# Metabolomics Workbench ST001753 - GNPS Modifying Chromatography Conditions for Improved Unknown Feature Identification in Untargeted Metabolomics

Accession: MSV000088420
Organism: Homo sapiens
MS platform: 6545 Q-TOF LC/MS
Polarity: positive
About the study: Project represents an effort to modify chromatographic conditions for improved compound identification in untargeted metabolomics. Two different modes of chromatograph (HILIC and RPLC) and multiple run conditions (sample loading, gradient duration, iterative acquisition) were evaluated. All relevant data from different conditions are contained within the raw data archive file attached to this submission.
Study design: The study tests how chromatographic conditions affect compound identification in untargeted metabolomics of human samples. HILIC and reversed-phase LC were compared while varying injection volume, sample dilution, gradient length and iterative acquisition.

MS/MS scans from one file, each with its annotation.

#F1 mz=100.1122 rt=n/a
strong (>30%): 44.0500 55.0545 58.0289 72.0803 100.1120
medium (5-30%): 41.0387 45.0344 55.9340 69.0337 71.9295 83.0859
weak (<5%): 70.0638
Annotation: Ion C6H14N+, likely [M+H]+ of C6H13N; structure open.
Chance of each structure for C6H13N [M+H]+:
- CC1CCCCN1 0.13
- Cyclohexylamine, NC1CCCCC1 0.06
- 2,5-dimethylpyrrolidine, CC1CCC(C)N1 0.03
- none of these 0.78
Peak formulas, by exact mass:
- 100.1120 precursor
- 83.0859 C6H11+ (NH3 lost)
- 72.0803 C4H10N+ (C2H4 lost)
- 55.0545 C4H7+ (C2H7N lost)
- 44.0500 C2H6N+ (C4H8 lost)
- 41.0387 C3H5+ (C3H9N lost)

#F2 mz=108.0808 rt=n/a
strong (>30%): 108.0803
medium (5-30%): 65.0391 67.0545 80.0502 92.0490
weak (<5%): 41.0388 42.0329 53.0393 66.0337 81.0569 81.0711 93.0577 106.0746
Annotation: Level 2: 2,6-Dimethylpyridine | C7H9N | [M+H]+ | Cc1cccc(C)n1.
Peak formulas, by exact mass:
- 93.0577 C6H7N+•
- 92.0490 C6H6N+ (CH4 lost)
- 80.0502 C5H6N+ (C2H4 lost)
- 67.0545 C5H7+ (C2H3N lost)
- 65.0391 C5H5+ (C2H5N lost)
- 42.0329 C2H4N+ (C5H6 lost)
- 41.0388 C3H5+ (C4H5N lost)

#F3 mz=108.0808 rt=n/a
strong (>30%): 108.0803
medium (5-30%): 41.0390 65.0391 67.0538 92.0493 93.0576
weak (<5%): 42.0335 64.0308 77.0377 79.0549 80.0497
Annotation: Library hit: 2,6-Dimethylpyridine; C7H9N; [M+H]+; Cc1cccc(C)n1.
Peak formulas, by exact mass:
- 108.0803 precursor
- 93.0576 C6H7N+•
- 92.0493 C6H6N+ (CH4 lost)
- 80.0497 C5H6N+ (C2H4 lost)
- 79.0549 C6H7+ (CH3N lost)
- 67.0538 C5H7+ (C2H3N lost)
- 65.0391 C5H5+ (C2H5N lost)
- 42.0335 C2H4N+ (C5H6 lost)
- 41.0390 C3H5+ (C4H5N lost)

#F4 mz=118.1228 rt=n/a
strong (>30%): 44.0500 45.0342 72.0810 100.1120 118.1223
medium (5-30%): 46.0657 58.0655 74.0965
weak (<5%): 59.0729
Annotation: Level 2: N,N-Diethylethanolamine | C6H15NO | [M+H]+ | CCN(CC)CCO. Class: Organic nitrogen compounds / Organonitrogen compounds.
Peak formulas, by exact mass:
- 118.1223 precursor
- 100.1120 C6H14N+ (H2O lost)
- 74.0965 C4H12N+ (C2H4O lost)
- 72.0810 C4H10N+ (C2H6O lost)
- 58.0655 C3H8N+ (C3H8O lost)
- 46.0657 C2H8N+ (C4H8O lost)
- 45.0342 C2H5O+ (C4H11N lost)
- 44.0500 C2H6N+ (C4H10O lost)

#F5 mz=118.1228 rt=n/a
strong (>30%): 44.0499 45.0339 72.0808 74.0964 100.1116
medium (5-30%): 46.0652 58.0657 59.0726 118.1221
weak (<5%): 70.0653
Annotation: [M+H]+, C6H15NO, CCN(CC)CCO, N,N-Diethylethanolamine [level 2].
Peak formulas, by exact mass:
- 118.1221 precursor
- 100.1116 C6H14N+ (H2O lost)
- 74.0964 C4H12N+ (C2H4O lost)
- 72.0808 C4H10N+ (C2H6O lost)
- 70.0653 C4H8N+ (C2H8O lost)
- 58.0657 C3H8N+ (C3H8O lost)
- 46.0652 C2H8N+ (C4H8O lost)
- 45.0339 C2H5O+ (C4H11N lost)
- 44.0499 C2H6N+ (C4H10O lost)

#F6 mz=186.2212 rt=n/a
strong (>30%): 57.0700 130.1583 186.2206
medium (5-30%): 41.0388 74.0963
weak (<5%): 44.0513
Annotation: Ion formula C12H28N+; adduct and structure open. Likely class: Organonitrogen compounds.
Peak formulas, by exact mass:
- 186.2206 precursor
- 130.1583 C8H20N+ (C4H8 lost)
- 74.0963 C4H12N+ (C8H16 lost)
- 57.0700 C4H9+ (C8H19N lost)
- 41.0388 C3H5+ (C9H23N lost)

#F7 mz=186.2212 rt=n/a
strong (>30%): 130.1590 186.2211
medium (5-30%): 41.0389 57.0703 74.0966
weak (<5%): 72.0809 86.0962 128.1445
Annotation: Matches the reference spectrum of Tributylamine. Formula C12H27N, ion [M+H]+, structure CCCCN(CCCC)CCCC.
Peak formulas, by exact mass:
- 186.2211 precursor
- 130.1590 C8H20N+ (*N(CCCC)CCCC)
- 86.0962 C5H12N+ (C7H16 lost)
- 74.0966 C4H12N+ (C8H16 lost)
- 72.0809 C4H10N+ (C8H18 lost)
- 57.0703 C4H9+ (*CCCC)

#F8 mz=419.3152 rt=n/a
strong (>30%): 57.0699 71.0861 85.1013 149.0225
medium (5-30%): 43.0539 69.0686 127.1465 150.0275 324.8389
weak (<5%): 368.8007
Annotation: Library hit: Bis(3,5,5-trimethylhexyl) phthalate; C26H42O4; [M+H]+; c1(C(=O)OCCC(C)CC(C)(C)C)ccccc1C(=O)OCCC(C)CC(C)(C)C. A positional isomer or stereoisomer could give the same spectrum.
Peak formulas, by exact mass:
- 149.0225 C8H5O3+
- 85.1013 C6H13+
- 71.0861 C5H11+
- 57.0699 C4H9+
- 43.0539 C3H7+

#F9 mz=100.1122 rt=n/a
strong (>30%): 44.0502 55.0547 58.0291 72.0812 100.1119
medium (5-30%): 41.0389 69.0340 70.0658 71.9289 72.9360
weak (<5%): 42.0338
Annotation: Ion C6H14N+, likely [M+H]+ of C6H13N; structure open.
Chance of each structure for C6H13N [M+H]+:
- CC1CCCCN1 0.13
- Cyclohexylamine, NC1CCCCC1 0.06
- 2,5-dimethylpyrrolidine, CC1CCC(C)N1 0.03
- none of these 0.78
Peak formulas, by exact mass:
- 100.1119 precursor
- 72.0812 C4H10N+ (C2H4 lost)
- 70.0658 C4H8N+ (C2H6 lost)
- 55.0547 C4H7+ (C2H7N lost)
- 44.0502 C2H6N+ (C4H8 lost)
- 42.0338 C2H4N+ (C4H10 lost)
- 41.0389 C3H5+ (C3H9N lost)

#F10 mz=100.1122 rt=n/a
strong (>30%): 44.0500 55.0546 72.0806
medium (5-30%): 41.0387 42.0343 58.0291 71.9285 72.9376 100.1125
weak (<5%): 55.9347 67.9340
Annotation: Ion C6H14N+, likely [M+H]+ of C6H13N; structure open.
Chance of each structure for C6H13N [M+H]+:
- CC1CCCCN1 0.13
- Cyclohexylamine, NC1CCCCC1 0.06
- 2,5-dimethylpyrrolidine, CC1CCC(C)N1 0.03
- none of these 0.78
Peak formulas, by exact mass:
- 100.1125 precursor
- 72.0806 C4H10N+ (C2H4 lost)
- 55.0546 C4H7+ (C2H7N lost)
- 44.0500 C2H6N+ (C4H8 lost)
- 42.0343 C2H4N+ (C4H10 lost)
- 41.0387 C3H5+ (C3H9N lost)

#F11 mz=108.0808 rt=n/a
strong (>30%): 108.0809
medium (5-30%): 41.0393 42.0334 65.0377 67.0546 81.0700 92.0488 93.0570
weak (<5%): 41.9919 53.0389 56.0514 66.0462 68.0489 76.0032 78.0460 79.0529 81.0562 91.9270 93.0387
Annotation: Level 3: C7H9N | [M+H]+ | 2,6-Dimethylpyridine or isomer | c1cc(C)nc(C)c1.
Peak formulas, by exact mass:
- 108.0809 precursor
- 93.0570 C6H7N+•
- 92.0488 C6H6N+ (CH4 lost)
- 67.0546 C5H7+ (C2H3N lost)
- 65.0377 C5H5+ (C2H5N lost)
- 42.0334 C2H4N+ (C5H6 lost)
- 41.0393 C3H5+ (C4H5N lost)

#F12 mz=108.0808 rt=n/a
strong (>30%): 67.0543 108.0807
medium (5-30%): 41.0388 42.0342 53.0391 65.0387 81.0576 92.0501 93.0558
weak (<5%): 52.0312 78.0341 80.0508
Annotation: Putatively 2,6-Dimethylpyridine (C7H9N, [M+H]+): Cc1cccc(C)n1. Compound class: Organoheterocyclic compounds > Pyridines and derivatives.
Peak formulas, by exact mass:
- 108.0807 precursor
- 92.0501 C6H6N+ (CH4 lost)
- 67.0543 C5H7+ (C2H3N lost)
- 65.0387 C5H5+ (C2H5N lost)
- 42.0342 C2H4N+ (C5H6 lost)
- 41.0388 C3H5+ (C4H5N lost)

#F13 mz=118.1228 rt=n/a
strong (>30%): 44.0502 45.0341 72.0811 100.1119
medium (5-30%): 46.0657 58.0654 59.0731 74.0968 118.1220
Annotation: Neutral formula C6H15NO ([M+H]+); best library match N,N-Diethylethanolamine, SMILES CCN(CC)CCO.
Peak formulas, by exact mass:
- 118.1220 precursor
- 100.1119 C6H14N+ (H2O lost)
- 74.0968 C4H12N+ (C2H4O lost)
- 72.0811 C4H10N+ (C2H6O lost)
- 58.0654 C3H8N+ (C3H8O lost)
- 46.0657 C2H8N+ (C4H8O lost)
- 45.0341 C2H5O+ (C4H11N lost)
- 44.0502 C2H6N+ (C4H10O lost)

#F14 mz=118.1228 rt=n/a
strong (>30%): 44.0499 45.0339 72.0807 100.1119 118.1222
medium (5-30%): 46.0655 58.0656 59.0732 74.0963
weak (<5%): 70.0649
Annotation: Level 2: N,N-Diethylethanolamine | C6H15NO | [M+H]+ | CCN(CC)CCO.
Peak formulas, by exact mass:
- 118.1222 precursor
- 100.1119 C6H14N+ (H2O lost)
- 74.0963 C4H12N+ (C2H4O lost)
- 72.0807 C4H10N+ (C2H6O lost)
- 70.0649 C4H8N+ (C2H8O lost)
- 58.0656 C3H8N+ (C3H8O lost)
- 46.0655 C2H8N+ (C4H8O lost)
- 45.0339 C2H5O+ (C4H11N lost)
- 44.0499 C2H6N+ (C4H10O lost)

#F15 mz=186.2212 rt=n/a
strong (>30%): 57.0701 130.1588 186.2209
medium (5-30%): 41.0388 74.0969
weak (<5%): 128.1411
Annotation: [M+H]+, C12H27N, CCCCN(CCCC)CCCC, Tributylamine [level 2].
Peak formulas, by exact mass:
- 186.2209 precursor
- 130.1588 C8H20N+ (*N(CCCC)CCCC)
- 74.0969 C4H12N+ (C8H16 lost)
- 57.0701 C4H9+ (*CCCC)

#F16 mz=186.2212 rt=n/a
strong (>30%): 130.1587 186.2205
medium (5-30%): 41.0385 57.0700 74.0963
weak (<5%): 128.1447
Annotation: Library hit: Tributylamine; C12H27N; [M+H]+; CCCCN(CCCC)CCCC.
Peak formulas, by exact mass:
- 186.2205 precursor
- 130.1587 C8H20N+ (*N(CCCC)CCCC)
- 74.0963 C4H12N+ (C8H16 lost)
- 57.0700 C4H9+ (*CCCC)

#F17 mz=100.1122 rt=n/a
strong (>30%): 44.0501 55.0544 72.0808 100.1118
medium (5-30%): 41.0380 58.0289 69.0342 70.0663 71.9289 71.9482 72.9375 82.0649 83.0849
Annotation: Ion C6H14N+, likely [M+H]+ of C6H13N; structure open.
Chance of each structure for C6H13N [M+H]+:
- CC1CCCCN1 0.13
- Cyclohexylamine, NC1CCCCC1 0.06
- 2,5-dimethylpyrrolidine, CC1CCC(C)N1 0.03
- none of these 0.78
Peak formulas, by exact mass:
- 100.1118 precursor
- 83.0849 C6H11+ (NH3 lost)
- 72.0808 C4H10N+ (C2H4 lost)
- 55.0544 C4H7+ (C2H7N lost)
- 44.0501 C2H6N+ (C4H8 lost)
- 41.0380 C3H5+ (C3H9N lost)

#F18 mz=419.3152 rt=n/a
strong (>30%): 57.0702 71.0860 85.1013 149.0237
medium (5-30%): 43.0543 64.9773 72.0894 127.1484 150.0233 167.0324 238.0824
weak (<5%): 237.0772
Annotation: Level 2: Bis(3,5,5-trimethylhexyl) phthalate | C26H42O4 | [M+H]+ | CC(CCOC(=O)c1ccccc1C(=O)OCCC(C)CC(C)(C)C)CC(C)(C)C The spectrum does not separate it from Maxacalcitol (C=C1C(=CC=C2CCCC3(C)C2CCC3C(C)OCCC(C)(C)O)CC(O)CC1O).
Peak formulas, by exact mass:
- 167.0324 C8H7O4+
- 149.0237 C8H5O3+
- 127.1484 C9H19+
- 85.1013 C6H13+
- 71.0860 C5H11+
- 57.0702 C4H9+
- 43.0543 C3H7+

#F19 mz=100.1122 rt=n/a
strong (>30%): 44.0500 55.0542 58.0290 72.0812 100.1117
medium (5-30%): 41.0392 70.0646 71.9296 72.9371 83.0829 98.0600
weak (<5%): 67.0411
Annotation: Ion C6H14N+, likely [M+H]+ of C6H13N; structure open.
Chance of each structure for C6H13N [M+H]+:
- CC1CCCCN1 0.13
- Cyclohexylamine, NC1CCCCC1 0.06
- 2,5-dimethylpyrrolidine, CC1CCC(C)N1 0.03
- none of these 0.78
Peak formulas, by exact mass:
- 100.1117 precursor
- 72.0812 C4H10N+ (C2H4 lost)
- 70.0646 C4H8N+ (C2H6 lost)
- 55.0542 C4H7+ (C2H7N lost)
- 44.0500 C2H6N+ (C4H8 lost)
- 41.0392 C3H5+ (C3H9N lost)

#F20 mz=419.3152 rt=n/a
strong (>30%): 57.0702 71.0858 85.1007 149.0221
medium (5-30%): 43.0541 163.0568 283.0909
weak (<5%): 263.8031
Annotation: Neutral formula C26H42O4 ([M+H]+); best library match Bis(3,5,5-trimethylhexyl) phthalate, SMILES C(COC(=O)c1ccccc1C(=O)OCCC(C)CC(C)(C)C)C(C)CC(C)(C)C. Could also be Diisononyl phthalate (CC(C)CCCCCCOC(=O)c1ccccc1C(=O)OCCCCCCC(C)C).
Peak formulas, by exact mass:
- 149.0221 C8H5O3+
- 85.1007 C6H13+
- 71.0858 C5H11+
- 57.0702 C4H9+
- 43.0541 C3H7+

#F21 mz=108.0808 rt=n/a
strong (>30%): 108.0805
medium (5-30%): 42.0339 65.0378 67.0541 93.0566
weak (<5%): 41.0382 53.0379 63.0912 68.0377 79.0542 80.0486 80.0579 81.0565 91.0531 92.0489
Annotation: Formula C7H9N, ion [M+H]+. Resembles 2,6-Dimethylpyridine (Cc1cccc(C)n1) but not peak for peak; possibly an isomer. Could also be 3,5-Dimethylpyridine (Cc1cncc(C)c1). (Pyridines and derivatives).
Peak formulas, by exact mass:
- 108.0805 precursor
- 93.0566 C6H7N+•
- 92.0489 C6H6N+ (CH4 lost)
- 80.0486 C5H6N+ (C2H4 lost)
- 79.0542 C6H7+ (CH3N lost)
- 67.0541 C5H7+ (C2H3N lost)
- 65.0378 C5H5+ (C2H5N lost)

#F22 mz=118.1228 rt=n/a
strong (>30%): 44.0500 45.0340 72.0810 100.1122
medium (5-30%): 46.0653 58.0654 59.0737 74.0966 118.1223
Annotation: N,N-Diethylethanolamine, C6H15NO, [M+H]+, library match (level 2). SMILES CCN(CC)CCO.
Peak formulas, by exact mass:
- 118.1223 precursor
- 100.1122 C6H14N+ (H2O lost)
- 74.0966 C4H12N+ (C2H4O lost)
- 72.0810 C4H10N+ (C2H6O lost)
- 58.0654 C3H8N+ (C3H8O lost)
- 46.0653 C2H8N+ (C4H8O lost)
- 45.0340 C2H5O+ (C4H11N lost)
- 44.0500 C2H6N+ (C4H10O lost)

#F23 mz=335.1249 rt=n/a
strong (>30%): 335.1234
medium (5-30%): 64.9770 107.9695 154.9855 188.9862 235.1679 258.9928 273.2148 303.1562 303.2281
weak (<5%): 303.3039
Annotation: Unassigned.

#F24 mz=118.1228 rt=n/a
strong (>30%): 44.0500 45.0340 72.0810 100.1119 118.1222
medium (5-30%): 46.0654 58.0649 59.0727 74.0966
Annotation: Putatively N,N-Diethylethanolamine (C6H15NO, [M+H]+): CCN(CC)CCO. Class: Organic nitrogen compounds / Organonitrogen compounds.
Peak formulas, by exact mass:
- 118.1222 precursor
- 100.1119 C6H14N+ (H2O lost)
- 74.0966 C4H12N+ (C2H4O lost)
- 72.0810 C4H10N+ (C2H6O lost)
- 58.0649 C3H8N+ (C3H8O lost)
- 46.0654 C2H8N+ (C4H8O lost)
- 45.0340 C2H5O+ (C4H11N lost)
- 44.0500 C2H6N+ (C4H10O lost)

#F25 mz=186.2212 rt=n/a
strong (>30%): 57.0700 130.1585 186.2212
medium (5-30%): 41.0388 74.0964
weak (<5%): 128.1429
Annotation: Ion formula C12H28N+; adduct and structure open. Likely class: Organonitrogen compounds.
Peak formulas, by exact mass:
- 186.2212 precursor
- 130.1585 C8H20N+ (C4H8 lost)
- 128.1429 C8H18N+ (C4H10 lost)
- 74.0964 C4H12N+ (C8H16 lost)
- 57.0700 C4H9+ (C8H19N lost)
- 41.0388 C3H5+ (C9H23N lost)
